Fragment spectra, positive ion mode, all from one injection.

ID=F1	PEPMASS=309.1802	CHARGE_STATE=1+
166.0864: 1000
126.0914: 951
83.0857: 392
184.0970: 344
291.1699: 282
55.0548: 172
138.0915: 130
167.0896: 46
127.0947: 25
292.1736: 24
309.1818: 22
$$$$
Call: C16H25N2O4+ fits the precursor and fragments; [M+H]+ of C16H24N2O4. Structure not assigned. It comes off at 3.2 min.

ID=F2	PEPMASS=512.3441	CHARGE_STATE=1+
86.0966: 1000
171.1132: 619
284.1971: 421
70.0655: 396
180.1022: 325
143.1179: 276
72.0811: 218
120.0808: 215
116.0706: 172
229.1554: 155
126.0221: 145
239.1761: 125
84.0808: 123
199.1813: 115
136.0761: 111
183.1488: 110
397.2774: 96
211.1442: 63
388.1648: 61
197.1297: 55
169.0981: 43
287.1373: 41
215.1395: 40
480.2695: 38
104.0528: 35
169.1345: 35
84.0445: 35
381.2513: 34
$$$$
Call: Likely formula C25H45N5O6 ([M+H]+, ion C25H46N5O6+). It comes off at 3.3 min.

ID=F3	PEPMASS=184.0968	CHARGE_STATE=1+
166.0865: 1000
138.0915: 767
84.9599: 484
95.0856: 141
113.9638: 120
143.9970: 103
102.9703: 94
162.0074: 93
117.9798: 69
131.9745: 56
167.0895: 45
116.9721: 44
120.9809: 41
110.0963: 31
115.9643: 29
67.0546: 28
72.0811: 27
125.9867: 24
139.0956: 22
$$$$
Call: Likely formula C9H13NO3 ([M+H]+, ion C9H14NO3+). It comes off at 3.3 min.

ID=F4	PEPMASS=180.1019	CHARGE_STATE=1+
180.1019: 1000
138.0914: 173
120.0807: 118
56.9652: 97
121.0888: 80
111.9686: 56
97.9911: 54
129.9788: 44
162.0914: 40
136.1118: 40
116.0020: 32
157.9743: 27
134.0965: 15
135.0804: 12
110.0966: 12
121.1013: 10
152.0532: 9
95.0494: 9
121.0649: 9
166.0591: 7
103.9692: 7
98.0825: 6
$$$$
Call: Composition C10H14NO2+; not identified further. It comes off at 3.3 min.

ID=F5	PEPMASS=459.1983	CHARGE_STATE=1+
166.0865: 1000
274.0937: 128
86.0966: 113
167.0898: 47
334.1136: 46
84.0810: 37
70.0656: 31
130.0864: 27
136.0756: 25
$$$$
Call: Formula only (level 4): C21H26N6O6, [M+H]+. It comes off at 3.3 min.

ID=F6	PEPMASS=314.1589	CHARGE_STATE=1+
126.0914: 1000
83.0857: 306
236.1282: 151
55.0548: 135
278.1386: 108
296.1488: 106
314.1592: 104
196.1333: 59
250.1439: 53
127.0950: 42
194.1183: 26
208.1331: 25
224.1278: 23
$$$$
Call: Composition C15H24NO6+; not identified further. Likely class: Carboxylic acids and derivatives. It comes off at 3.3 min.

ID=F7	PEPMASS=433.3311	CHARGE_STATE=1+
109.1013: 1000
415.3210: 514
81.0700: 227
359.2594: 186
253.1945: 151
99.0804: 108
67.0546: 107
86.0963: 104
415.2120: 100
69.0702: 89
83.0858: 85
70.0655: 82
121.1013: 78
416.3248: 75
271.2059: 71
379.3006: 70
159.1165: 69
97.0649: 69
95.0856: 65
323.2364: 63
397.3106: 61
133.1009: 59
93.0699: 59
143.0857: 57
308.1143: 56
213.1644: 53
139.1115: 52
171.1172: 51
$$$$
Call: Formula only (level 4): ion C27H45O4+; adduct uncertain. It comes off at 3.3 min.

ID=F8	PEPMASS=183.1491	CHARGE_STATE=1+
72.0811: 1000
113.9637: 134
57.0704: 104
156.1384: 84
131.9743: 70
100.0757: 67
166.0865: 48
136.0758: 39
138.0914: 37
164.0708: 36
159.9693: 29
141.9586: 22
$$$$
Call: Likely formula C10H18N2O ([M+H]+, ion C10H19N2O+). It comes off at 3.3 min.

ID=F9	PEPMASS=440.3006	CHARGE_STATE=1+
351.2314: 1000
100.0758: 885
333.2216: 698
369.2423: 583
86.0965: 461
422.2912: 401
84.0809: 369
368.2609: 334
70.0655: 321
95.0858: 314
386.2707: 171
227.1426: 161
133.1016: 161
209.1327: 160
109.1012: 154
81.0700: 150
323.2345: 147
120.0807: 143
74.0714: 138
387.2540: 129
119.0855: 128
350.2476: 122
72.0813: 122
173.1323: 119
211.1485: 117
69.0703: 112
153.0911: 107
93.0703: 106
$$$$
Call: Tentative composition C24H42NO6+. It comes off at 3.3 min.

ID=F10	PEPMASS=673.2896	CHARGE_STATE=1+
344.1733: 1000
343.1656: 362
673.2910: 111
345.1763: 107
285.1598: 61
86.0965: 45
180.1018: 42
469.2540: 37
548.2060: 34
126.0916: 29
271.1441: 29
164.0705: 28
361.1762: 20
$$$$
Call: Unassigned. It comes off at 3.4 min.

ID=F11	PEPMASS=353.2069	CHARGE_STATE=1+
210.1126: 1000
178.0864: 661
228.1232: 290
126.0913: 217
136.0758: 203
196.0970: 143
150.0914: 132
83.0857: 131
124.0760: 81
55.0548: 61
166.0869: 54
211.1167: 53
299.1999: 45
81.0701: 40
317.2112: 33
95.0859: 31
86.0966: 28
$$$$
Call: Best formula C18H28N2O5 as [M+H]+; not identified further. It comes off at 3.4 min.

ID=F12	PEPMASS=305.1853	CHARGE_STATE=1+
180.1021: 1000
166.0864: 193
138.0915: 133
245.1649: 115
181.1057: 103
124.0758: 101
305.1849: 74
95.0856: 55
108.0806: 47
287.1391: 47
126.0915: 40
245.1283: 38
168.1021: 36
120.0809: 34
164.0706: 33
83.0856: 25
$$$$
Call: Composition C17H25N2O3+; not identified further. It comes off at 3.4 min.

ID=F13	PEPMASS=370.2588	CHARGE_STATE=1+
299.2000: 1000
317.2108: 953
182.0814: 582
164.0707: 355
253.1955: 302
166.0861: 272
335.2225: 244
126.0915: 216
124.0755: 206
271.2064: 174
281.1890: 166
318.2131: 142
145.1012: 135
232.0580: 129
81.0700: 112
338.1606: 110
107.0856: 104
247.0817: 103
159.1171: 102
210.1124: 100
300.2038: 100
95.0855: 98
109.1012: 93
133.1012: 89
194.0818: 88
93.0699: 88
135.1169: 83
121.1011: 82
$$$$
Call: Composition C20H36NO5+; not identified further. It comes off at 3.4 min.

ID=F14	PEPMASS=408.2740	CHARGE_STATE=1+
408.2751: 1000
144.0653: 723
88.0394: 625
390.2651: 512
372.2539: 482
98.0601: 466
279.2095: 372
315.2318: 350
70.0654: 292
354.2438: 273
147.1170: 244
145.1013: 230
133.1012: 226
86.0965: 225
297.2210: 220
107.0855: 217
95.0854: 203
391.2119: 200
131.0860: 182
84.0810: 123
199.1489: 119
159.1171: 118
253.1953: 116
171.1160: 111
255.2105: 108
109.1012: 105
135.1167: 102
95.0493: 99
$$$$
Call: Composition C23H38NO5+; not identified further. It comes off at 3.4 min.

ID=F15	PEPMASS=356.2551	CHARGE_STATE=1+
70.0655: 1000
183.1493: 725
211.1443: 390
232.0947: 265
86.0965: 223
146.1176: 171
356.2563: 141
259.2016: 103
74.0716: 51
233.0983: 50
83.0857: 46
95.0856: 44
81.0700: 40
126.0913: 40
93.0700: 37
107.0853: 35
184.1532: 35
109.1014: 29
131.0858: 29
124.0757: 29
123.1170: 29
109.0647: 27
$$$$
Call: Likely formula C18H33N3O4 ([M+H]+, ion C18H34N3O4+). It comes off at 3.4 min.

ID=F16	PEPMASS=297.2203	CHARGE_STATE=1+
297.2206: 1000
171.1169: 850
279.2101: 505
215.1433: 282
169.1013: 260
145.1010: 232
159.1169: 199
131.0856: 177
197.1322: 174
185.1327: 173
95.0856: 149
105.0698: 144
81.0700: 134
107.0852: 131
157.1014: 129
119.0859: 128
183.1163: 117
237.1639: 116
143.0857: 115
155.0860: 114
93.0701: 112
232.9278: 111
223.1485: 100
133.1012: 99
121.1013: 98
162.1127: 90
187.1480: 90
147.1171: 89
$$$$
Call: Composition C21H29O+; not identified further. Likely class: Steroids and steroid derivatives. May be an in-source fragment of F14. It comes off at 3.5 min.

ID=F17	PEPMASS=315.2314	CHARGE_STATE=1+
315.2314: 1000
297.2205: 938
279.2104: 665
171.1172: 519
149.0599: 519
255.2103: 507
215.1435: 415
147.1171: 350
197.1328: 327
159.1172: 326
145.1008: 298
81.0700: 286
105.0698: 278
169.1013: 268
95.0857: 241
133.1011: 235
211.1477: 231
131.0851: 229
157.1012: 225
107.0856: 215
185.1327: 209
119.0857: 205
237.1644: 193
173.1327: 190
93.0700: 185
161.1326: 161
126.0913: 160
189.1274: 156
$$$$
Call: Composition C21H31O2+; not identified further. It comes off at 3.5 min.
Candidates, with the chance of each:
- 17alpha-hydroxypregnenolone, CC(=O)C1(O)CCC2C3CC=C4CC(O)CCC4(C)C3CCC21C as [M+H-H2O]+ 27%
- 16-Dehydropregnenolone, CC(=O)C1=CCC2C3CC=C4CC(O)CCC4(C)C3CCC12C as [M+H]+ 21%
- CC(=O)C1CCC2C3CC=C4CC(O)CCC4(C)C3CC(O)C12C as [M+H-H2O]+ 7%
- CC(=O)C1=CCC2C3C(O)CC4CC(O)CCC4(C)C3CCC12C as [M+H-H2O]+ 6%
- 16alpha-hydroxypregnenolone, CC(=O)C1C(O)CC2C3CC=C4CC(O)CCC4(C)C3CCC21C as [M+H-H2O]+ 5%
- none of these 34%

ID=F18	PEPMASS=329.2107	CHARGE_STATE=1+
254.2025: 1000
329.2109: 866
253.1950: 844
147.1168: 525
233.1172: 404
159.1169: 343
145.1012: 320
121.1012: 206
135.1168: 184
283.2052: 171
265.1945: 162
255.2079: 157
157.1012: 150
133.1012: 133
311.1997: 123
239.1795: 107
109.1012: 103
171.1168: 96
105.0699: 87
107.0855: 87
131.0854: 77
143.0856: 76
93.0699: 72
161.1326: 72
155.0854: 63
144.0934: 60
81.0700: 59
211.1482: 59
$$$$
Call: Composition C21H29O3+; not identified further. Likely class: Steroids and steroid derivatives. It comes off at 3.5 min.

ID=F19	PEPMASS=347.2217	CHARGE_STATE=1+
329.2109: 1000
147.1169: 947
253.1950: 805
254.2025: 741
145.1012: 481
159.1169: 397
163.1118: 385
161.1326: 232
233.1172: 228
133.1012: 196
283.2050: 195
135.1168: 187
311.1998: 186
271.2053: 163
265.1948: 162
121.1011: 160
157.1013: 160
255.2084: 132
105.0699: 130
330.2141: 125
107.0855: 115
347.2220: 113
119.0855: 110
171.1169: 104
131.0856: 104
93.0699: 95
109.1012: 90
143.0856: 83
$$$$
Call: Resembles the [M+H-H2O]+ spectrum of a known compound (CC1(C(=O)O)CCCC2(C)C1CCC13CC(CCC21)C1(CO)OC31, m/z 317.2111); the precursor differs by +CH2O. That gives C21H31O4+. The formula is firmer than the structure. It comes off at 3.5 min.

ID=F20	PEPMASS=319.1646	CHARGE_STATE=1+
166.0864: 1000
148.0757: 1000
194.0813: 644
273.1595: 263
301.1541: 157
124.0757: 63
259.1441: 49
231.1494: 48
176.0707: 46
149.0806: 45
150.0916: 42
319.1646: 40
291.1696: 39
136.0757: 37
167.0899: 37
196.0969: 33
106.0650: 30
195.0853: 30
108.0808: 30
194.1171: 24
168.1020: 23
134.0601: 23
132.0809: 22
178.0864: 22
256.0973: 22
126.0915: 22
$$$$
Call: Composition C17H23N2O4+; not identified further. It comes off at 3.6 min.
